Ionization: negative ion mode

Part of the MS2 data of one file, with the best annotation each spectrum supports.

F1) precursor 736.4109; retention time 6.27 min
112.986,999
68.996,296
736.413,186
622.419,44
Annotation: The ion is C34H59N5NaO11-. This ion alone may not settle the call. Confidence 0.92.
Peaks: 68.996: CH2NaO2-; 112.986: C2H2NaO4-; 622.419: C32H56N5O7-; 736.413: C34H59N5NaO11- (precursor)

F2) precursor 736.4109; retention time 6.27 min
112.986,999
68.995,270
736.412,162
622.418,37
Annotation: The ion is C34H59N5NaO11-. This ion alone may not settle the call. Confidence 0.92.
Peaks: 68.995: CH2NaO2-; 112.986: C2H2NaO4-; 736.412: C34H59N5NaO11- (precursor)

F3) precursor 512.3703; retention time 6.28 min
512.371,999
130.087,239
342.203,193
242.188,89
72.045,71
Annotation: Likely formula C27H51N3O6 ([M-H]-, ion C27H50N3O6-). Class: Carboxylic acids and derivatives. Confidence 0.98.
Peaks: 72.045: C3H6NO-; 130.087: C6H12NO2-; 242.188: C12H24N3O2-; 342.203: C16H28N3O5-; 512.371: C27H50N3O6- (precursor)

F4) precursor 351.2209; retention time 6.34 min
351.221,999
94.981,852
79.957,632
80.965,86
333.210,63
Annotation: Likely formula C17H36O5S ([M-H]-, ion C17H35O5S-). Confidence 0.98.
Peaks: 80.965: HO3S-; 94.981: CH3O3S-; 333.210: C17H33O4S- (H2O lost); 351.221: C17H35O5S- (precursor)
Ranked candidates for C17H36O5S [M-H]-: CCCCCCCCCCCCCCOCC(O)CS(=O)(=O)O (in silico), p=0.08; CCCCCCCCCCCCCCC(O)C(O)CS(=O)(=O)O (in silico), p=0.07; something else, p=0.85

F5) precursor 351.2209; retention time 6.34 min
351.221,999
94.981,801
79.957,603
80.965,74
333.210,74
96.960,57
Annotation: Likely formula C17H36O5S ([M-H]-, ion C17H35O5S-). Confidence 0.97.
Peaks: 80.965: HO3S-; 94.981: CH3O3S-; 96.960: HO4S-; 333.210: C17H33O4S- (H2O lost); 351.221: C17H35O5S- (precursor)
Ranked candidates for C17H36O5S [M-H]-: CCCCCCCCCCCCCCOCC(O)CS(=O)(=O)O (in silico), p=0.08; CCCCCCCCCCCCCCC(O)C(O)CS(=O)(=O)O (in silico), p=0.07; something else, p=0.85

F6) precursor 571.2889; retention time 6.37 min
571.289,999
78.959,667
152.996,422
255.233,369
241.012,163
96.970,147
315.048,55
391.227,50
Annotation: Lipid: LPI 16:0 (C25H49O12P, [M-H]-).
Peaks: 78.959: O3P-; 96.970: H2O4P-; 152.996: C3H6O5P-; 241.012: C6H10O8P-; 255.233: C16H31O2-; 315.048: C9H16O10P-; 391.227: C19H36O6P-; 571.289: C25H48O12P- (precursor)

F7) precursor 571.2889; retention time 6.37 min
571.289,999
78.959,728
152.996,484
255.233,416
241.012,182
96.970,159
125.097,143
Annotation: Fragments are those of a lysophosphatidylinositol. Mass fits LPI 16:0, C25H49O12P, as [M-H]-.
Peaks: 78.959: O3P-; 96.970: H2O4P-; 125.097: C8H13O-; 152.996: C3H6O5P-; 241.012: C6H10O8P-; 255.233: C16H31O2-; 571.289: C25H48O12P- (precursor)

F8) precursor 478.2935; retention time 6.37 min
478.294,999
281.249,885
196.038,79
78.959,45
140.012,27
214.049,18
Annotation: Level 3: LPE 18:1 | C23H46NO7P | [M-H]-.
Peaks: 78.959: O3P-; 196.038: C5H11NO5P-; 281.249: C18H33O2-; 478.294: C23H45NO7P- (precursor)

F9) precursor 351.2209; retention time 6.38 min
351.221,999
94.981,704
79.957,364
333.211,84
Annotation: Likely formula C17H36O5S ([M-H]-, ion C17H35O5S-). Confidence 0.98.
Peaks: 94.981: CH3O3S-; 333.211: C17H33O4S- (H2O lost); 351.221: C17H35O5S- (precursor)
Ranked candidates for C17H36O5S [M-H]-: CCCCCCCCCCCCCCOCC(O)CS(=O)(=O)O (in silico), p=0.08; CCCCCCCCCCCCCCC(O)C(O)CS(=O)(=O)O (in silico), p=0.07; something else, p=0.85

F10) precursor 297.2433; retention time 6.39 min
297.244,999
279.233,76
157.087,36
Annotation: The ion is C18H33O3-. Class: Fatty Acyls. Confidence 1.00.
Peaks: 157.087: C8H13O3-; 279.233: C18H31O2- (H2O lost); 297.244: C18H33O3- (precursor)

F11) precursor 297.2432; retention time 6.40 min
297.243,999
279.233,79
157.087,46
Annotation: The ion is C18H33O3-. Class: Fatty Acyls. Confidence 1.00.
Peaks: 157.087: C8H13O3-; 279.233: C18H31O2- (H2O lost); 297.243: C18H33O3- (precursor)

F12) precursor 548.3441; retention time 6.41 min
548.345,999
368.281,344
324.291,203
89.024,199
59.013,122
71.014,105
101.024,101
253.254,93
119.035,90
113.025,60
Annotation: The ion is C27H50NO10-. Class: Fatty Acyls. Confidence 0.99.
Peaks: 59.013: C2H3O2-; 71.014: C3H3O2-; 89.024: C3H5O3-; 101.024: C4H5O3-; 113.025: C5H5O3-; 119.035: C4H7O4-; 253.254: C17H33O-; 324.291: C20H38NO2-; 368.281: C21H38NO4-; 548.345: C27H50NO10- (precursor)

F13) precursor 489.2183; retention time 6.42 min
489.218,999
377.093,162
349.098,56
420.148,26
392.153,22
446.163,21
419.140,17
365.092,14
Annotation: Likely formula C32H30N2O3 ([M-H]-, ion C32H29N2O3-). Class: Prenol lipids. Confidence 0.98.
Peaks: 349.098: C23H13N2O2-; 377.093: C24H13N2O3-; 392.153: C26H20N2O2-•; 419.140: C27H19N2O3- (C5H10 lost); 420.148: C27H20N2O3-•; 446.163: C29H22N2O3-•; 489.218: C32H29N2O3- (precursor)
Ranked candidates for C32H30N2O3 [M-H]-: Terrequinone A, C=CC(C)(C)c1[nH]c2ccccc2c1C1=C(O)C(CC=C(C)C)=C(c2c[nH]c3ccccc23)C(=O)C1=O, p=0.27; C=CC(C)(C)c1[nH]c2ccccc2c1C1=C(CC=C(C)C)C(O)=C(c2c[nH]c3ccccc23)C(=O)C1=O, p=0.07; C=CC(C)(C)n1cc(C2=C(O)C(=O)C(c3c[nH]c4ccccc34)=C(CC=C(C)C)C2=O)c2ccccc21 (in silico), p=0.07; something else, p=0.59

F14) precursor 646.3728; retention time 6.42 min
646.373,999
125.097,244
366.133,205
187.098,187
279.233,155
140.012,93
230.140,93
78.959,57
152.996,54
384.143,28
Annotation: The ion is C32H57NO10P-. Class: Glycerophospholipids. Confidence 1.00.
Peaks: 78.959: O3P-; 125.097: C8H13O-; 140.012: C2H7NO4P-; 152.996: C3H6O5P-; 187.098: C9H15O4-; 230.140: C11H20NO4-; 279.233: C18H31O2-; 366.133: C14H25NO8P-; 384.143: C14H27NO9P-; 646.373: C32H57NO10P- (precursor)

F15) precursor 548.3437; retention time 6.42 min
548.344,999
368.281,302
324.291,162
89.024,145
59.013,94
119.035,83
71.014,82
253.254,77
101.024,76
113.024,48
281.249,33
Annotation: The ion is C27H50NO10-. Class: Fatty Acyls. Confidence 0.99.
Peaks: 59.013: C2H3O2-; 71.014: C3H3O2-; 89.024: C3H5O3-; 101.024: C4H5O3-; 113.024: C5H5O3-; 119.035: C4H7O4-; 253.254: C17H33O-; 281.249: C18H33O2-; 324.291: C20H38NO2-; 368.281: C21H38NO4-; 548.344: C27H50NO10- (precursor)

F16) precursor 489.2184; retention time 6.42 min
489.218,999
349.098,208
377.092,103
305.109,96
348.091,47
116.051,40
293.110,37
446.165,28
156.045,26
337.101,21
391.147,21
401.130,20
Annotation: Likely formula C32H30N2O3 ([M-H]-, ion C32H29N2O3-). Class: Prenol lipids. Confidence 0.99.
Peaks: 116.051: C8H6N-; 156.045: C10H6NO-; 305.109: C22H13N2-; 348.091: C23H12N2O2-•; 349.098: C23H13N2O2-; 401.130: C27H17N2O2- (C5H12O lost); 489.218: C32H29N2O3- (precursor)
Ranked candidates for C32H30N2O3 [M-H]-: Terrequinone A, C=CC(C)(C)c1[nH]c2ccccc2c1C1=C(O)C(=O)C(c2c[nH]c3ccccc23)=C(CC=C(C)C)C1=O, p=0.19; C=CC(C)(C)c1[nH]c2ccccc2c1C1=C(CC=C(C)C)C(O)=C(c2c[nH]c3ccccc23)C(=O)C1=O, p=0.11; C=CC(C)(C)n1cc(C2=C(O)C(=O)C(c3c[nH]c4ccccc34)=C(CC=C(C)C)C2=O)c2ccccc21 (in silico), p=0.07; something else, p=0.63

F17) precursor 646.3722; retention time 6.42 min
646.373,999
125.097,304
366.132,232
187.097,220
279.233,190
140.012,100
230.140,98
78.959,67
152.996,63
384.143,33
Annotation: The ion is C32H57NO10P-. Class: Glycerophospholipids. Confidence 1.00.
Peaks: 78.959: O3P-; 125.097: C8H13O-; 140.012: C2H7NO4P-; 152.996: C3H6O5P-; 187.097: C9H15O4-; 230.140: C11H20NO4-; 279.233: C18H31O2-; 366.132: C14H25NO8P-; 384.143: C14H27NO9P-; 646.373: C32H57NO10P- (precursor)

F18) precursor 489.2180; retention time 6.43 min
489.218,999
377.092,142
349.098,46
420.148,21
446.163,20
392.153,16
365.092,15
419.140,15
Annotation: Likely formula C32H30N2O3 ([M-H]-, ion C32H29N2O3-). Class: Prenol lipids. Confidence 0.98.
Peaks: 349.098: C23H13N2O2-; 365.092: C23H13N2O3-; 377.092: C24H13N2O3-; 392.153: C26H20N2O2-•; 419.140: C27H19N2O3- (C5H10 lost); 420.148: C27H20N2O3-•; 446.163: C29H22N2O3-•; 489.218: C32H29N2O3- (precursor)
Ranked candidates for C32H30N2O3 [M-H]-: Terrequinone A, C=CC(C)(C)c1[nH]c2ccccc2c1C1=C(O)C(CC=C(C)C)=C(c2c[nH]c3ccccc23)C(=O)C1=O, p=0.27; C=CC(C)(C)c1[nH]c2ccccc2c1C1=C(CC=C(C)C)C(O)=C(c2c[nH]c3ccccc23)C(=O)C1=O, p=0.07; C=CC(C)(C)n1cc(C2=C(O)C(=O)C(c3c[nH]c4ccccc34)=C(CC=C(C)C)C2=O)c2ccccc21 (in silico), p=0.07; something else, p=0.59
